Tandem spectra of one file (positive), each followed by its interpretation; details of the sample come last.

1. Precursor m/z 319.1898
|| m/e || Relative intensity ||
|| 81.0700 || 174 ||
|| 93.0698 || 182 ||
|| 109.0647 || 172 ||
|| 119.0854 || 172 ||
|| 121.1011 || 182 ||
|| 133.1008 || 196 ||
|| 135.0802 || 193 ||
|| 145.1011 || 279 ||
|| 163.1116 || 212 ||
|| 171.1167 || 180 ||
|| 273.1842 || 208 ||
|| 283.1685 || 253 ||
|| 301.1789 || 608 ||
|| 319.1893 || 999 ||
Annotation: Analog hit: parthenolide | C=C1C(=O)OC2C1CCC(C)=CCCC1(C)OC21 | [M+H]+ | delta +70.0419 | +C4H6O. (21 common, 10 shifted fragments) Likely C19H26O4, observed as [M+H]+. The formula is firmer than the structure. Retention time: 8.3 min.
Peak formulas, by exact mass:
  319.1893: C19H27O4+ (precursor)
  301.1789: C19H25O3+
  283.1685: C19H23O2+
  273.1842: C18H25O2+
  171.1167: C13H15+
  163.1116: C11H15O+
  133.1008: C10H13+
  121.1011: C9H13+
  119.0854: C9H11+
  109.0647: C7H9O+
  93.0698: C7H9+
  81.0700: C6H9+

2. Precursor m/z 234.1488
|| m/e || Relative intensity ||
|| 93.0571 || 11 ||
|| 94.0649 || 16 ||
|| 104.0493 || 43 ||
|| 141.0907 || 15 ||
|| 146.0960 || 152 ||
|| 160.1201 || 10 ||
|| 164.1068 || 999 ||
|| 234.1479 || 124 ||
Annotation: Ion formula C14H20NO2+; adduct and structure open. Retention time: 8.3 min.
Peak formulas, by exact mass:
  234.1479: C14H20NO2+ (precursor)
  164.1068: C10H14NO+
  146.0960: C10H12N+
  104.0493: C7H6N+

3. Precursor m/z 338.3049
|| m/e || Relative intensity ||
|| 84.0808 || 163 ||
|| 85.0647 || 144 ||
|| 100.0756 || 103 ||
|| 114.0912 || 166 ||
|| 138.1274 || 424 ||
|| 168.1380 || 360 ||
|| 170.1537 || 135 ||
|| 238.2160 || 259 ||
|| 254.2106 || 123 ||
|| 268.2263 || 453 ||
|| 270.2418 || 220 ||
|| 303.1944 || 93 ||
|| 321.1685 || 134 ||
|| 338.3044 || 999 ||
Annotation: Ion formula C21H40NO2+; adduct and structure open. Retention time: 8.3 min.
Peak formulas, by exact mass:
  338.3044: C21H40NO2+ (precursor)
  270.2418: C16H32NO2+
  268.2263: C16H30NO2+
  254.2106: C15H28NO2+
  238.2160: C15H28NO+
  170.1537: C10H20NO+
  168.1380: C10H18NO+
  138.1274: C9H16N+
  114.0912: C6H12NO+
  100.0756: C5H10NO+
  85.0647: C5H9O+
  84.0808: C5H10N+

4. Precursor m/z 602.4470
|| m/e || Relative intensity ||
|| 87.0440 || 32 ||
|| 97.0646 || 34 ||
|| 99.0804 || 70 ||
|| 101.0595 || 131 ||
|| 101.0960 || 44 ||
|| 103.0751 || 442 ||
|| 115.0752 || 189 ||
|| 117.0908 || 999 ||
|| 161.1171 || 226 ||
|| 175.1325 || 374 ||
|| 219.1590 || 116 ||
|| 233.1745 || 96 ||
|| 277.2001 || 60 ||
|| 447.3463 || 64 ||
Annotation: Likely formula C29H60O11 ([M+NH4]+, ion C29H64NO11+). Retention time: 8.3 min.
Peak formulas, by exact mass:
  277.2001: C14H29O5+
  233.1745: C12H25O4+
  219.1590: C11H23O4+
  175.1325: C9H19O3+
  161.1171: C8H17O3+
  117.0908: C6H13O2+
  115.0752: C6H11O2+
  103.0751: C5H11O2+
  101.0960: C6H13O+
  101.0595: C5H9O2+
  99.0804: C6H11O+

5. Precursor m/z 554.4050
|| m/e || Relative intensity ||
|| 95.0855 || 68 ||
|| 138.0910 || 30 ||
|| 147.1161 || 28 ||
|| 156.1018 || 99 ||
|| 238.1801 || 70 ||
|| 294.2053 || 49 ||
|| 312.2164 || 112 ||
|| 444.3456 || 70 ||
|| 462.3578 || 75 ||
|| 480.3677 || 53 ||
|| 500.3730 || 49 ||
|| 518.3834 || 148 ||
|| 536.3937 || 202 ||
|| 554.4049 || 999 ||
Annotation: Likely formula C31H55NO7 ([M+H]+, ion C31H56NO7+). Retention time: 8.4 min.
Peak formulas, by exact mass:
  554.4049: C31H56NO7+ (precursor)
  536.3937: C31H54NO6+
  518.3834: C31H52NO5+
  500.3730: C31H50NO4+
  480.3677: C28H50NO5+
  462.3578: C28H48NO4+
  444.3456: C28H46NO3+
  312.2164: C17H30NO4+
  294.2053: C17H28NO3+
  238.1801: C14H24NO2+
  156.1018: C8H14NO2+
  147.1161: C11H15+
  138.0910: C8H12NO+
  95.0855: C7H11+

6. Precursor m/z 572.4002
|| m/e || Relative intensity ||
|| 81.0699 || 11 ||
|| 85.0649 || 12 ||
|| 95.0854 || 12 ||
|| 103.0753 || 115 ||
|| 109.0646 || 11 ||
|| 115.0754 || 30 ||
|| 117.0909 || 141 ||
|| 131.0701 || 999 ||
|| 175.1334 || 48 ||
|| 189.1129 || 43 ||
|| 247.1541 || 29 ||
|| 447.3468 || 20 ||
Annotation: Likely formula C27H54O11 ([M+NH4]+, ion C27H58NO11+). Likely class: Organooxygen compounds. Retention time: 8.5 min.
Ranked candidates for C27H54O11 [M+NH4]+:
  CC(O)COC(C)COC(C)COC(C)COC(C)COC(C)COC(C)COC(C)COC(C)C(=O)O (in silico) (21%)
  CC(O)COC(C)COC(C)COC(C)C(=O)OC(C)COC(C)COC(C)COC(C)COC(C)CO (6%)
  CC(O)COC(C)COC(C)COC(C)COC(C)COC(C)COC(C)COC(C)COCCC(=O)O (4%)
  other (69%)
Peak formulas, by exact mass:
  175.1334: C9H19O3+
  131.0701: C6H11O3+
  117.0909: C6H13O2+
  103.0753: C5H11O2+

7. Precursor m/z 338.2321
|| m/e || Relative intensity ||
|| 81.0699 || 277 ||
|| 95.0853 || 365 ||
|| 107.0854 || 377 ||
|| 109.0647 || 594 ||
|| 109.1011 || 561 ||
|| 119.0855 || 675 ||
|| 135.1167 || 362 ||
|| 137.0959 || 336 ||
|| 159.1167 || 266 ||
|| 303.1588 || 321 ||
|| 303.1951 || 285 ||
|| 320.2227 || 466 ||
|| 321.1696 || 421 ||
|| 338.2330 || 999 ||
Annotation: Ion formula C19H32NO4+; adduct and structure open. Retention time: 8.5 min.
Peak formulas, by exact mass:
  338.2330: C19H32NO4+ (precursor)
  303.1951: C19H27O3+
  159.1167: C12H15+
  137.0959: C9H13O+
  135.1167: C10H15+
  119.0855: C9H11+
  109.1011: C8H13+
  109.0647: C7H9O+
  107.0854: C8H11+
  95.0853: C7H11+
  81.0699: C6H9+

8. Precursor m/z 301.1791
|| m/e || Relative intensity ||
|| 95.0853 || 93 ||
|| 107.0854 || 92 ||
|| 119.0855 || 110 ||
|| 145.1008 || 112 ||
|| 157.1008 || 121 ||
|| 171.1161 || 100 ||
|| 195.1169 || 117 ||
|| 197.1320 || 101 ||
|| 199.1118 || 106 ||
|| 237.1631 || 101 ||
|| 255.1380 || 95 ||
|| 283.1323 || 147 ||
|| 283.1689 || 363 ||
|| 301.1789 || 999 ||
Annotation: Ion formula C19H25O3+; adduct and structure open. Retention time: 8.5 min.
Peak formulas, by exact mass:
  301.1789: C19H25O3+ (precursor)
  283.1689: C19H23O2+
  255.1380: C17H19O2+
  237.1631: C18H21+
  199.1118: C14H15O+
  197.1320: C15H17+
  195.1169: C15H15+
  171.1161: C13H15+
  157.1008: C12H13+
  119.0855: C9H11+
  107.0854: C8H11+
  95.0853: C7H11+

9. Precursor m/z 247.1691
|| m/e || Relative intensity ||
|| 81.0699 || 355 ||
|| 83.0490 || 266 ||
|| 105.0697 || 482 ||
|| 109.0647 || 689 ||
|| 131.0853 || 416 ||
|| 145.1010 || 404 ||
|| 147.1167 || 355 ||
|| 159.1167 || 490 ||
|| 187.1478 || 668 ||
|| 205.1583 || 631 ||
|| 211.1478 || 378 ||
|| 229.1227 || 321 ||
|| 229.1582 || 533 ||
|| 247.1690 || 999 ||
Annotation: Ion formula C16H23O2+; adduct and structure open. Retention time: 8.6 min.
Peak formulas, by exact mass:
  247.1690: C16H23O2+ (precursor)
  229.1582: C16H21O+
  211.1478: C16H19+
  205.1583: C14H21O+
  187.1478: C14H19+
  159.1167: C12H15+
  147.1167: C11H15+
  131.0853: C10H11+
  109.0647: C7H9O+
  105.0697: C8H9+
  83.0490: C5H7O+
  81.0699: C6H9+

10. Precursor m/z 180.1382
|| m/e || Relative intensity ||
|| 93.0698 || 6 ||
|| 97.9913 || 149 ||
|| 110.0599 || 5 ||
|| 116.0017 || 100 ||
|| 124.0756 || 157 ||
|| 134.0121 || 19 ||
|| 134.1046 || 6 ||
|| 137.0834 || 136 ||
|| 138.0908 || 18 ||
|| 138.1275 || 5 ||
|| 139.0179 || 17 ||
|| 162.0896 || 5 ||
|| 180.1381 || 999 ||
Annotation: Ion formula C11H18NO+; adduct and structure open. Retention time: 8.6 min.
Peak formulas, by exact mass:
  180.1381: C11H18NO+ (precursor)
  138.0908: C8H12NO+
  137.0834: C8H11NO+•
  124.0756: C7H10NO+
  93.0698: C7H9+

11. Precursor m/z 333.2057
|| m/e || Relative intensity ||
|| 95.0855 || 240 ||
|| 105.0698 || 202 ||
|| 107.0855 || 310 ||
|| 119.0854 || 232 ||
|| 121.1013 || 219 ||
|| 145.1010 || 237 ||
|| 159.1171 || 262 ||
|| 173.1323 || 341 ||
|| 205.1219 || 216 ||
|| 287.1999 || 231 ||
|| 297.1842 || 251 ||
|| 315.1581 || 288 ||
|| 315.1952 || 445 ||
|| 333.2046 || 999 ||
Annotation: Level 3: related to the [M+H-H2O]+ ion of 12,15-dihydroxy-7-methyl-8-oxabicyclo[11.3.0]hexadeca-2,10-dien-9-one, CC1CCCC=CC2CC(O)CC2C(O)C=CC(=O)O1, with +C4H6O (+70.0419 Da). 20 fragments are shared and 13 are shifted. That gives C20H29O4+. The link is tentative. Retention time: 8.7 min.
Peak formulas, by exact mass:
  333.2046: C20H29O4+ (precursor)
  315.1952: C20H27O3+
  297.1842: C20H25O2+
  287.1999: C19H27O2+
  205.1219: C13H17O2+
  173.1323: C13H17+
  159.1171: C12H15+
  121.1013: C9H13+
  119.0854: C9H11+
  107.0855: C8H11+
  105.0698: C8H9+
  95.0855: C7H11+

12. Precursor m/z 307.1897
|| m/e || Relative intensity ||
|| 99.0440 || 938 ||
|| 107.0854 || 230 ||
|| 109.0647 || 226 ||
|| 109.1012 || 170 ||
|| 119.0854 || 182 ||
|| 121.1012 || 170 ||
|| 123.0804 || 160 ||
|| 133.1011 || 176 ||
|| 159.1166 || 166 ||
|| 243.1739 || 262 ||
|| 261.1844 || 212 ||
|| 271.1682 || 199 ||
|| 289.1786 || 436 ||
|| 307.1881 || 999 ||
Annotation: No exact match. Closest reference: artemisinin, CC1CCC2C(C)C(=O)OC3OC4(C)CCC1C32OO4 ([M+H-H2O]+ 265.1434), shifted by +42.0470 (+C3H6). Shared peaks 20, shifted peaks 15. That gives C18H27O4+. The formula is firmer than the structure. Retention time: 8.7 min.
Peak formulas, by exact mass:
  307.1881: C18H27O4+ (precursor)
  289.1786: C18H25O3+
  271.1682: C18H23O2+
  261.1844: C17H25O2+
  243.1739: C17H23O+
  159.1166: C12H15+
  133.1011: C10H13+
  123.0804: C8H11O+
  121.1012: C9H13+
  119.0854: C9H11+
  109.1012: C8H13+
  109.0647: C7H9O+
  107.0854: C8H11+

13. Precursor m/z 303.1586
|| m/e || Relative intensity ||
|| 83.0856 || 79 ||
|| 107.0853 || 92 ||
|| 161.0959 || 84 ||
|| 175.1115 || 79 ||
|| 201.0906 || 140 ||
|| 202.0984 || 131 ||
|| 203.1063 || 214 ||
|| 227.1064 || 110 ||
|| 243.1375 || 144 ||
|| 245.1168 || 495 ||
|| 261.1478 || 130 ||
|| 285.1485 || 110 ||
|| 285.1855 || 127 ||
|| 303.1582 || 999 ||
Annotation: Ion formula C18H23O4+; adduct and structure open. Retention time: 8.7 min.
Peak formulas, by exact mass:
  303.1582: C18H23O4+ (precursor)
  285.1485: C18H21O3+
  261.1478: C16H21O3+
  245.1168: C15H17O3+
  243.1375: C16H19O2+
  227.1064: C15H15O2+
  203.1063: C13H15O2+
  202.0984: C13H14O2+•
  201.0906: C13H13O2+
  175.1115: C12H15O+
  161.0959: C11H13O+
  107.0853: C8H11+
  83.0856: C6H11+

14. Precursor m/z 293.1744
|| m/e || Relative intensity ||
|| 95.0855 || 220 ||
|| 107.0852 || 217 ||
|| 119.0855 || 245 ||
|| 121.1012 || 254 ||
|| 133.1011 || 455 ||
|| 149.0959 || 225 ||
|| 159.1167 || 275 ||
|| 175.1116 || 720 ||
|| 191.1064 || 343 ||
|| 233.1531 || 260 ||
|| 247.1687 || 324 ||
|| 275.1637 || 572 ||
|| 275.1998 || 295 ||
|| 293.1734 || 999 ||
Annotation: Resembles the [M+H-H2O]+ spectrum of Dihydroartemisinin (CC1CCC2C(C)C(O)OC3OC4(C)CCC1C32OO4, m/z 267.1591); the precursor differs by +C2H2. (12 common, 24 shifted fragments) That gives C17H25O4+. Treat the relationship as a lead only. Retention time: 8.7 min.
Peak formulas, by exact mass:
  293.1734: C17H25O4+ (precursor)
  275.1637: C17H23O3+
  247.1687: C16H23O2+
  233.1531: C15H21O2+
  191.1064: C12H15O2+
  175.1116: C12H15O+
  159.1167: C12H15+
  149.0959: C10H13O+
  133.1011: C10H13+
  121.1012: C9H13+
  119.0855: C9H11+
  107.0852: C8H11+
  95.0855: C7H11+

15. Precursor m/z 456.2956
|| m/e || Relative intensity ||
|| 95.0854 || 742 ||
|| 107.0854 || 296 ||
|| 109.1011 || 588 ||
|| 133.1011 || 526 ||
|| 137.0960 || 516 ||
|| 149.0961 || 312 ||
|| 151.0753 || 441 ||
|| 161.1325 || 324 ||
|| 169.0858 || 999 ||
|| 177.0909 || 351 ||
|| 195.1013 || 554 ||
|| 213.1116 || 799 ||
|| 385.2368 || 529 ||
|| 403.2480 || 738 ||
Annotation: Likely formula C24H38O7 ([M+NH4]+, ion C24H42NO7+). Retention time: 8.7 min.
Peak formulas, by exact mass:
  403.2480: C24H35O5+
  385.2368: C24H33O4+
  213.1116: C11H17O4+
  195.1013: C11H15O3+
  177.0909: C11H13O2+
  169.0858: C9H13O3+
  161.1325: C12H17+
  151.0753: C9H11O2+
  149.0961: C10H13O+
  137.0960: C9H13O+
  133.1011: C10H13+
  109.1011: C8H13+
  107.0854: C8H11+
  95.0854: C7H11+

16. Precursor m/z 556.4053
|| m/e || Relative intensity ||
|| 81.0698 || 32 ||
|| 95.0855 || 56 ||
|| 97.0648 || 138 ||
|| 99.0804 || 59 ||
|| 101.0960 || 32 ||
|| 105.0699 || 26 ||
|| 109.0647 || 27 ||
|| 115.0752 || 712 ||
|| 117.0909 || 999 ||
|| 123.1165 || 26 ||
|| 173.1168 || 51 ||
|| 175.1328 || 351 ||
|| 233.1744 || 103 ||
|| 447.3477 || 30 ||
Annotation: Likely formula C27H54O10 ([M+NH4]+, ion C27H58NO10+). Retention time: 8.7 min.
Peak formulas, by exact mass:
  233.1744: C12H25O4+
  175.1328: C9H19O3+
  173.1168: C9H17O3+
  117.0909: C6H13O2+
  115.0752: C6H11O2+
  99.0804: C6H11O+
  97.0648: C6H9O+
  95.0855: C7H11+

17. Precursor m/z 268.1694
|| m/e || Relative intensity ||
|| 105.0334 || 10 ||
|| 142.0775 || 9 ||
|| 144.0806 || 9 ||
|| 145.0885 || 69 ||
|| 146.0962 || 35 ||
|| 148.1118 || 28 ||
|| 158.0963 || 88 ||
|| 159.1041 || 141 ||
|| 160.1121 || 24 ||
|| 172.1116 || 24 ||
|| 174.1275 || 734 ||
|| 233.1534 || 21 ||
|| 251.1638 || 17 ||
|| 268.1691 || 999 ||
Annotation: Likely formula C18H21NO ([M+H]+, ion C18H22NO+). Retention time: 8.8 min.
Peak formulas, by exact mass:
  268.1691: C18H22NO+ (precursor)
  174.1275: C12H16N+
  159.1041: C11H13N+•
  158.0963: C11H12N+
  146.0962: C10H12N+

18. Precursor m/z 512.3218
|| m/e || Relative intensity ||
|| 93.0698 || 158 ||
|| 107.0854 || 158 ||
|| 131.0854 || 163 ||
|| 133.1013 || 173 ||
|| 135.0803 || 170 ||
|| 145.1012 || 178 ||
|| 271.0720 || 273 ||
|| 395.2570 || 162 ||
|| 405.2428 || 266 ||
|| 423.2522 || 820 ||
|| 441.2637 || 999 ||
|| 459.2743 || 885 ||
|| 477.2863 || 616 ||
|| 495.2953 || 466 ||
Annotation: Likely formula C27H42O8 ([M+NH4]+, ion C27H46NO8+). Retention time: 8.8 min.
Peak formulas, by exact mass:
  495.2953: C27H43O8+
  459.2743: C27H39O6+
  441.2637: C27H37O5+
  423.2522: C27H35O4+
  395.2570: C26H35O3+
  135.0803: C9H11O+
  133.1013: C10H13+
  131.0854: C10H11+
  107.0854: C8H11+
  93.0698: C7H9+

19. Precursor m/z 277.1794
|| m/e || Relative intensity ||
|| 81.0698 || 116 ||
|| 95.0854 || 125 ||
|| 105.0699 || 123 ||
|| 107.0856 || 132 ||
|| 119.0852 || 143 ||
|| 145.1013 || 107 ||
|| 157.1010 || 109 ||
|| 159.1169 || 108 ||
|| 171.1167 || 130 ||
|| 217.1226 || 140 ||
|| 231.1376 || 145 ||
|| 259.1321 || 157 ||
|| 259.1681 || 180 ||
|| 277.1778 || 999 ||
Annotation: Ion formula C17H25O3+; adduct and structure open. Retention time: 8.9 min.
Peak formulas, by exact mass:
  277.1778: C17H25O3+ (precursor)
  259.1681: C17H23O2+
  231.1376: C15H19O2+
  217.1226: C14H17O2+
  171.1167: C13H15+
  159.1169: C12H15+
  157.1010: C12H13+
  119.0852: C9H11+
  107.0856: C8H11+
  105.0699: C8H9+
  95.0854: C7H11+
  81.0698: C6H9+

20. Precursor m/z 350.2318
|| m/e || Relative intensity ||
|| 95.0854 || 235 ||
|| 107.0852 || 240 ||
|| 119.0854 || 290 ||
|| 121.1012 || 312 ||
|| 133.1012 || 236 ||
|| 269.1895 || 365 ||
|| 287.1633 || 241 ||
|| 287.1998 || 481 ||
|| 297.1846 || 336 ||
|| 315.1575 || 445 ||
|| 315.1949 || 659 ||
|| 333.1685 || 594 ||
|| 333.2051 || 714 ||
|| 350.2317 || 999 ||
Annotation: Likely formula C20H28O4 ([M+NH4]+, ion C20H32NO4+). Retention time: 8.9 min.
Peak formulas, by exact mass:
  350.2317: C20H32NO4+ (precursor)
  333.2051: C20H29O4+
  315.1949: C20H27O3+
  297.1846: C20H25O2+
  287.1998: C19H27O2+
  287.1633: C18H23O3+
  269.1895: C19H25O+
  133.1012: C10H13+
  121.1012: C9H13+
  119.0854: C9H11+
  107.0852: C8H11+
  95.0854: C7H11+
